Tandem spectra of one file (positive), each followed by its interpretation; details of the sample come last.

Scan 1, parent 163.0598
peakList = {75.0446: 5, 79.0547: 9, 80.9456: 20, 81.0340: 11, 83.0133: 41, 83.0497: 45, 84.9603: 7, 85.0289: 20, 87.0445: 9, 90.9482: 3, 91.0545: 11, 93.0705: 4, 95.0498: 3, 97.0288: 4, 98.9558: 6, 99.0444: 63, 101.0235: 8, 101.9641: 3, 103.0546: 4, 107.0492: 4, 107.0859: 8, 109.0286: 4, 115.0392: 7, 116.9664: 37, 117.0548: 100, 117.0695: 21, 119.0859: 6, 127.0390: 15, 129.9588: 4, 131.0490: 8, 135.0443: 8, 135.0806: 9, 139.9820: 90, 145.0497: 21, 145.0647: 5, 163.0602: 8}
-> The ion is C6H11O5+. Estimated probability 1.00. RT = 0.3 min.
Peak assignments: m/z 163.0602 C6H11O5+ precursor; m/z 145.0497 C6H9O4+ loss of H2O; m/z 127.0390 C6H7O3+ loss of 2 H2O; m/z 117.0548 C5H9O3+ loss of CH2O2; m/z 115.0392 C5H7O3+ loss of CH4O2; m/z 109.0286 C6H5O2+ loss of 3 H2O; m/z 101.0235 C4H5O3+ loss of C2H6O2; m/z 99.0444 C5H7O2+ loss of CH2O2 + H2O; m/z 97.0288 C5H5O2+ loss of CH6O3; m/z 87.0445 C4H7O2+ loss of C2H4O3; m/z 85.0289 C4H5O2+ loss of C2H6O3; m/z 83.0497 C5H7O+ loss of CH4O4; m/z 83.0133 C4H3O2+ loss of C2H8O3; m/z 81.0340 C5H5O+ loss of CH6O4; m/z 75.0446 C3H7O2+ loss of C3H4O3

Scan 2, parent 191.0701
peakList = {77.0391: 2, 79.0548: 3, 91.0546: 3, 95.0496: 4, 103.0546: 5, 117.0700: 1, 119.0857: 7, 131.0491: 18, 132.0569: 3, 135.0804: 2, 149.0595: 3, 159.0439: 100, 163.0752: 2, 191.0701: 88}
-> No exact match. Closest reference: Sinapyl alcohol, COc1cc(C=CCO)cc(OC)c1O ([M+H-H2O]+ 193.0859), shifted by -2.0157 (-H2). That gives C11H11O3+. The formula is firmer than the structure. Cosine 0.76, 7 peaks. RT = 0.3 min.
Peak assignments: m/z 191.0701 C11H11O3+ precursor; m/z 163.0752 C10H11O2+ loss of CO; m/z 159.0439 C10H7O2+ loss of CH4O; m/z 149.0595 C9H9O2+ loss of C2H2O; m/z 135.0804 C9H11O+ loss of C2O2; m/z 131.0491 C9H7O+ loss of C2H4O2; m/z 119.0857 C9H11+ loss of C2O3; m/z 117.0700 C9H9+ loss of C2H2O3; m/z 103.0546 C8H7+ loss of C3H4O3; m/z 95.0496 C6H7O+ loss of C5H4O2; m/z 91.0546 C7H7+; m/z 79.0548 C6H7+; m/z 77.0391 C6H5+

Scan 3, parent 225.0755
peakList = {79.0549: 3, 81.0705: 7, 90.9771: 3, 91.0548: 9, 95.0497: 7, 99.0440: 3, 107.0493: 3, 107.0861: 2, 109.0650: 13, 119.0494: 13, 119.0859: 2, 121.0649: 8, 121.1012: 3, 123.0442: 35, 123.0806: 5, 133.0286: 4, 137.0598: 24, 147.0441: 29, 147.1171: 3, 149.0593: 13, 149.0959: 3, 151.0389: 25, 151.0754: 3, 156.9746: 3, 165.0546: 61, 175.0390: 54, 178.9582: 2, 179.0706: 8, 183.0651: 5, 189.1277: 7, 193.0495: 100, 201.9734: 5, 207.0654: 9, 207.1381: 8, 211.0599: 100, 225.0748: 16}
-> The ion is C11H13O5+. Estimated probability 1.00. RT = 0.3 min.
Peak assignments: m/z 225.0748 C11H13O5+ precursor; m/z 211.0599 C10H11O5+ loss of CH2; m/z 207.0654 C11H11O4+ loss of H2O; m/z 193.0495 C10H9O4+ loss of CH4O; m/z 183.0651 C9H11O4+ loss of C2H2O; m/z 179.0706 C10H11O3+ loss of CH2O2; m/z 175.0390 C10H7O3+ loss of CH6O2; m/z 165.0546 C9H9O3+ loss of C2H4O2; m/z 151.0389 C8H7O3+ loss of C3H6O2; m/z 149.0593 C9H9O2+ loss of C2H4O3; m/z 147.0441 C9H7O2+ loss of C2H6O3; m/z 137.0598 C8H9O2+ loss of C3H4O3; m/z 133.0286 C8H5O2+ loss of C3H8O3; m/z 123.0806 C8H11O+; m/z 123.0442 C7H7O2+; m/z 121.0649 C8H9O+; m/z 119.0494 C8H7O+; m/z 109.0650 C7H9O+; m/z 95.0497 C6H7O+; m/z 91.0548 C7H7+; m/z 81.0705 C6H9+

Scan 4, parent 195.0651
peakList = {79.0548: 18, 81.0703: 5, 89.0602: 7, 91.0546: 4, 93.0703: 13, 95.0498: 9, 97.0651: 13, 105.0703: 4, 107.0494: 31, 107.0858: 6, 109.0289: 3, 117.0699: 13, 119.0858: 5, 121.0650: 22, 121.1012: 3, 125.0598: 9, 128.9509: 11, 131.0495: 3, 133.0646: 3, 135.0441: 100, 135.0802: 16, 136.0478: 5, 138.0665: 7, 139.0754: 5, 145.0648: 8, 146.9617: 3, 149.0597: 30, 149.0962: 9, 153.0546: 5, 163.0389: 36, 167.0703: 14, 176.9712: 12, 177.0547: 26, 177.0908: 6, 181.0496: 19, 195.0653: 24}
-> The ion is C10H11O4+. Estimated probability 1.00. RT = 0.4 min.
Peak assignments: m/z 195.0653 C10H11O4+ precursor; m/z 181.0496 C9H9O4+ loss of CH2; m/z 177.0547 C10H9O3+ loss of H2O; m/z 167.0703 C9H11O3+ loss of CO; m/z 163.0389 C9H7O3+ loss of CH4O; m/z 153.0546 C8H9O3+ loss of C2H2O; m/z 149.0597 C9H9O2+ loss of CH2O2; m/z 139.0754 C8H11O2+ loss of C2O2; m/z 135.0441 C8H7O2+ loss of C2H4O2; m/z 125.0598 C7H9O2+ loss of C3H2O2; m/z 121.0650 C8H9O+ loss of C2H2O3; m/z 117.0699 C9H9+ loss of CH2O4; m/z 107.0858 C8H11+ loss of C2O4; m/z 107.0494 C7H7O+ loss of C3H4O3; m/z 97.0651 C6H9O+ loss of C4H2O3; m/z 95.0498 C6H7O+; m/z 93.0703 C7H9+; m/z 91.0546 C7H7+; m/z 81.0703 C6H9+; m/z 79.0548 C6H7+

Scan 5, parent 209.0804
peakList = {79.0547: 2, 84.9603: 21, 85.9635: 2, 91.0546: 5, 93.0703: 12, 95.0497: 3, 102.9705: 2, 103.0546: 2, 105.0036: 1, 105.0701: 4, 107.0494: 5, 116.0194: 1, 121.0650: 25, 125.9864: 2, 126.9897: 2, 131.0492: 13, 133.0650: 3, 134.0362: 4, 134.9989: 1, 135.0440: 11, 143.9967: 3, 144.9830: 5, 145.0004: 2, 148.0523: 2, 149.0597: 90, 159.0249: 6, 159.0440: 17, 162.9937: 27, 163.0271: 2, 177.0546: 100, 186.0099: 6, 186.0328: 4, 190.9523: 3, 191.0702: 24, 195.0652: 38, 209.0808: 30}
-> The ion is C11H13O4+. Estimated probability 1.00. RT = 0.5 min.
Peak assignments: m/z 209.0808 C11H13O4+ precursor; m/z 195.0652 C10H11O4+ loss of CH2; m/z 191.0702 C11H11O3+ loss of H2O; m/z 177.0546 C10H9O3+ loss of CH4O; m/z 159.0440 C10H7O2+ loss of CH6O2; m/z 149.0597 C9H9O2+ loss of C2H4O2; m/z 135.0440 C8H7O2+ loss of C3H6O2; m/z 131.0492 C9H7O+ loss of C2H6O3; m/z 121.0650 C8H9O+ loss of C3H4O3; m/z 107.0494 C7H7O+; m/z 93.0703 C7H9+; m/z 91.0546 C7H7+

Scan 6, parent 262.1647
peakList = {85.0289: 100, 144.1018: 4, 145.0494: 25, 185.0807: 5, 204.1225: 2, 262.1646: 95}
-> CAR 5:0;O, C12H23NO5, [M+H]+; acylcarnitine by its class-specific fragments. RT = 0.7 min.
Peak assignments: m/z 262.1646 C12H24NO5+ precursor; m/z 185.0807 C9H13O4+ loss of C3H11NO; m/z 145.0494 C6H9O4+; m/z 144.1018 C7H14NO2+; m/z 85.0289 C4H5O2+

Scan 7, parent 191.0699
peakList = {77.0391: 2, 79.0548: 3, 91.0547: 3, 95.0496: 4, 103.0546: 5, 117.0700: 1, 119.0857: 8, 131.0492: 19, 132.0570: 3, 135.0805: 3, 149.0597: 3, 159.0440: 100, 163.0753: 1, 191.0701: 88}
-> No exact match. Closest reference: Sinapyl alcohol, COc1cc(C=CCO)cc(OC)c1O ([M+H-H2O]+ 193.0859), shifted by -2.0157 (-H2). That gives C11H11O3+. The link is tentative. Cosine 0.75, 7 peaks. RT = 0.7 min.
Peak assignments: m/z 191.0701 C11H11O3+ precursor; m/z 163.0753 C10H11O2+ loss of CO; m/z 159.0440 C10H7O2+ loss of CH4O; m/z 149.0597 C9H9O2+ loss of C2H2O; m/z 135.0805 C9H11O+ loss of C2O2; m/z 131.0492 C9H7O+ loss of C2H4O2; m/z 119.0857 C9H11+ loss of C2O3; m/z 117.0700 C9H9+ loss of C2H2O3; m/z 103.0546 C8H7+ loss of C3H4O3; m/z 95.0496 C6H7O+ loss of C5H4O2; m/z 91.0547 C7H7+; m/z 79.0548 C6H7+; m/z 77.0391 C6H5+

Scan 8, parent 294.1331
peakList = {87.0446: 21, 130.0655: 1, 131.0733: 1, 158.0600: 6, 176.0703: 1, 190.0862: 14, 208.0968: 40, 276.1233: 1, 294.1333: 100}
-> The ion is C15H20NO5+. Estimated probability 0.98. RT = 0.7 min.
Peak assignments: m/z 294.1333 C15H20NO5+ precursor; m/z 208.0968 C11H14NO3+ loss of C4H6O2; m/z 190.0862 C11H12NO2+; m/z 158.0600 C10H8NO+; m/z 87.0446 C4H7O2+

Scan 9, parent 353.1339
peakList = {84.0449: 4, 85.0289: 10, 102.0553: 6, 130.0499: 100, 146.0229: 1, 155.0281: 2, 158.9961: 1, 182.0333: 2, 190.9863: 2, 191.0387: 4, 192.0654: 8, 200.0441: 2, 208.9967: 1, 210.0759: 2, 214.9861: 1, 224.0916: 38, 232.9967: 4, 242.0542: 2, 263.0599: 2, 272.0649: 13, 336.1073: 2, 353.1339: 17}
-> Ion formula probably C16H21N2O7+. Another ion of the same compound would help confirm this. Estimated probability 0.59. RT = 0.8 min.
Peak assignments: m/z 353.1339 C16H21N2O7+ precursor; m/z 272.0649 C10H12N2O7+•; m/z 224.0916 C11H14NO4+; m/z 192.0654 C10H10NO3+; m/z 130.0499 C5H8NO3+; m/z 102.0553 C4H8NO2+; m/z 85.0289 C4H5O2+; m/z 84.0449 C4H6NO+

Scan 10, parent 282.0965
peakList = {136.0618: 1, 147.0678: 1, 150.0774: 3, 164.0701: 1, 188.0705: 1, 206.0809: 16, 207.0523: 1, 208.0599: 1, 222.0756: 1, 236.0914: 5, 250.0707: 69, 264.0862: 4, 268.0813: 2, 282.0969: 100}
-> Ion formula probably C13H16NO6+. Estimated probability 0.79. RT = 0.8 min.
Peak assignments: m/z 282.0969 C13H16NO6+ precursor; m/z 250.0707 C12H12NO5+ loss of CH4O; m/z 236.0914 C12H14NO4+ loss of CH2O2; m/z 206.0809 C11H12NO3+ loss of C2H4O3; m/z 150.0774 C5H12NO4+

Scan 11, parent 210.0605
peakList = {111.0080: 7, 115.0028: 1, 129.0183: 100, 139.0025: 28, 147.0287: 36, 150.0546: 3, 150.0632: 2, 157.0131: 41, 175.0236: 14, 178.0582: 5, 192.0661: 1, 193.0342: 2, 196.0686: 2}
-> Putatively Citric acid (C6H8O7, [M+NH4]+): O=C(O)CC(O)(CC(=O)O)C(=O)O. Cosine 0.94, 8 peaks. RT = 0.8 min.
Peak assignments: m/z 193.0342 C6H9O7+ loss of NH3; m/z 175.0236 C6H7O6+ loss of H2O + NH3; m/z 157.0131 C6H5O5+ loss of 2 H2O + NH3; m/z 147.0287 C5H7O5+ loss of CH5NO2; m/z 129.0183 C5H5O4+ loss of CH7NO3; m/z 115.0028 C4H3O4+ loss of C2H9NO3; m/z 111.0080 C5H3O3+ loss of CH9NO4

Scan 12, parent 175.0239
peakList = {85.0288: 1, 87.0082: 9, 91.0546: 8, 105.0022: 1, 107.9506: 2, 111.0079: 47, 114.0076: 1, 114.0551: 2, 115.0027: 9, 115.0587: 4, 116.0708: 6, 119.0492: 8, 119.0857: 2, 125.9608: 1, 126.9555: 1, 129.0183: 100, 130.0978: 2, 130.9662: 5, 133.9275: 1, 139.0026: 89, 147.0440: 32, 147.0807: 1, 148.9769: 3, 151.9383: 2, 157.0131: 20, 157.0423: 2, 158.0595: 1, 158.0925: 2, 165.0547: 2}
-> The ion is C6H7O6+. May be an in-source fragment. Estimated probability 1.00. RT = 0.8 min.
Peak assignments: m/z 157.0131 C6H5O5+ loss of H2O; m/z 129.0183 C5H5O4+ loss of CH2O2; m/z 115.0027 C4H3O4+ loss of C2H4O2; m/z 111.0079 C5H3O3+ loss of CH2O2 + H2O; m/z 87.0082 C3H3O3+ loss of C3H4O3

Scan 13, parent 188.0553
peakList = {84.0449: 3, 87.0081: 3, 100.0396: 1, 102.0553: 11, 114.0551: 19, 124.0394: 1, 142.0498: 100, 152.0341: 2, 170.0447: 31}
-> The ion is C7H10NO5+. Estimated probability 0.99. RT = 0.9 min.
Structure candidates for C7H9NO5 [M+H]+, most likely first: 22% Macpca, O=C(O)CC(=O)NC1(C(=O)O)CC1; 78% not listed
Peak assignments: m/z 170.0447 C7H8NO4+ loss of H2O; m/z 142.0498 C6H8NO3+ loss of CH2O2; m/z 114.0551 C5H8NO2+ loss of C2H2O3; m/z 102.0553 C4H8NO2+ loss of C3H2O3

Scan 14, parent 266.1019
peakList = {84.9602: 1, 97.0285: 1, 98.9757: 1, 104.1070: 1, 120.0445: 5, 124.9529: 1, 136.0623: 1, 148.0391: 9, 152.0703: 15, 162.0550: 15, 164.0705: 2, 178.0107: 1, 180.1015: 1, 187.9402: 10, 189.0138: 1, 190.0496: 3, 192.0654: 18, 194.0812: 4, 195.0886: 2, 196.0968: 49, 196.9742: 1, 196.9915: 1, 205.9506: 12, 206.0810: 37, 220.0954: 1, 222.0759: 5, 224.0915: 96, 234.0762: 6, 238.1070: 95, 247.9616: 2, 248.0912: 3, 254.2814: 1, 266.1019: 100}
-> Ion C13H16NO5+, likely [M+H]+ of C13H15NO5; structure open. Estimated probability 0.71. RT = 0.9 min.
Peak assignments: m/z 266.1019 C13H16NO5+ precursor; m/z 238.1070 C12H16NO4+ loss of CO; m/z 234.0762 C12H12NO4+ loss of CH4O; m/z 224.0915 C11H14NO4+ loss of C2H2O; m/z 222.0759 C11H12NO4+ loss of C2H4O; m/z 206.0810 C11H12NO3+ loss of C2H4O2; m/z 196.0968 C10H14NO3+ loss of C3H2O2; m/z 194.0812 C10H12NO3+ loss of C3H4O2; m/z 192.0654 C10H10NO3+ loss of C3H6O2; m/z 162.0550 C9H8NO2+; m/z 152.0703 C8H10NO2+; m/z 148.0391 C8H6NO2+; m/z 120.0445 C7H6NO+

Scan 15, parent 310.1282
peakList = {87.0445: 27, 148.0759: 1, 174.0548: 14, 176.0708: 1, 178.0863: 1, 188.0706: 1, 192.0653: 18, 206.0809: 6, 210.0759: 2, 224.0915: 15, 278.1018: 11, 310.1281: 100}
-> The ion is C15H20NO6+. Estimated probability 0.99. RT = 1.0 min.
Peak assignments: m/z 310.1281 C15H20NO6+ precursor; m/z 278.1018 C14H16NO5+ loss of CH4O; m/z 224.0915 C11H14NO4+ loss of C4H6O2; m/z 210.0759 C10H12NO4+; m/z 206.0809 C11H12NO3+; m/z 192.0653 C10H10NO3+; m/z 174.0548 C10H8NO2+; m/z 148.0759 C9H10NO+; m/z 87.0445 C4H7O2+

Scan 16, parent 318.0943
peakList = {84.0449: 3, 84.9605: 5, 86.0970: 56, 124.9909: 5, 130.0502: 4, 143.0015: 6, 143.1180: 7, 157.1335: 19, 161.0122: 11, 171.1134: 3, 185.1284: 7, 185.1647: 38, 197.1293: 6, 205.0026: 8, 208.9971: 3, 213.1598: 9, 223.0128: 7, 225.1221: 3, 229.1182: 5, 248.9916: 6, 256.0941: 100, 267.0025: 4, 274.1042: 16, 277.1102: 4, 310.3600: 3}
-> The ion is C14H17NNaO6+. Another ion of the same compound would help confirm this. Estimated probability 0.98. RT = 1.0 min.
Peak assignments: m/z 256.0941 C13H15NNaO3+ loss of CH2O3; m/z 86.0970 C5H12N+

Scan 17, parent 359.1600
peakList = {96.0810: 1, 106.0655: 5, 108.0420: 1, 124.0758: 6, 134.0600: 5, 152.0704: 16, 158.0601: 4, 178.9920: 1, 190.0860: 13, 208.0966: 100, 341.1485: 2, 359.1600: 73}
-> Formula only (level 4): C19H22N2O5, [M+H]+. RT = 1.0 min.
Peak assignments: m/z 359.1600 C19H23N2O5+ precursor; m/z 208.0966 C11H14NO3+; m/z 190.0860 C11H12NO2+; m/z 152.0704 C8H10NO2+; m/z 134.0600 C8H8NO+; m/z 124.0758 C7H10NO+; m/z 106.0655 C7H8N+

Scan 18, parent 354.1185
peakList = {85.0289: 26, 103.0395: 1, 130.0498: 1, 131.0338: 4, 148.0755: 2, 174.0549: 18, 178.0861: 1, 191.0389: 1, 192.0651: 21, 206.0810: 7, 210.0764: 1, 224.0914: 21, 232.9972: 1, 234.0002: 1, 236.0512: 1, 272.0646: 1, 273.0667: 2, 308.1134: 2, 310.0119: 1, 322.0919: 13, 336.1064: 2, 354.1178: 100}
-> The ion is C16H20NO8+. Estimated probability 1.00. RT = 1.0 min.
Peak assignments: m/z 354.1178 C16H20NO8+ precursor; m/z 322.0919 C15H16NO7+ loss of CH4O; m/z 308.1134 C15H18NO6+ loss of CH2O2; m/z 224.0914 C11H14NO4+; m/z 206.0810 C11H12NO3+; m/z 192.0651 C10H10NO3+; m/z 178.0861 C10H12NO2+; m/z 174.0549 C10H8NO2+; m/z 148.0755 C9H10NO+; m/z 131.0338 C5H7O4+; m/z 130.0498 C5H8NO3+; m/z 85.0289 C4H5O2+

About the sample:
Organism or sample type: Stachytarpheta cayennensis
Instrument: Q Exactive
Method: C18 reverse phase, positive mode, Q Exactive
Material: plant
Latitude and longitude as deposited: 21.64 N, 158.05 W
Extract: methanol-water (4:1)
Title: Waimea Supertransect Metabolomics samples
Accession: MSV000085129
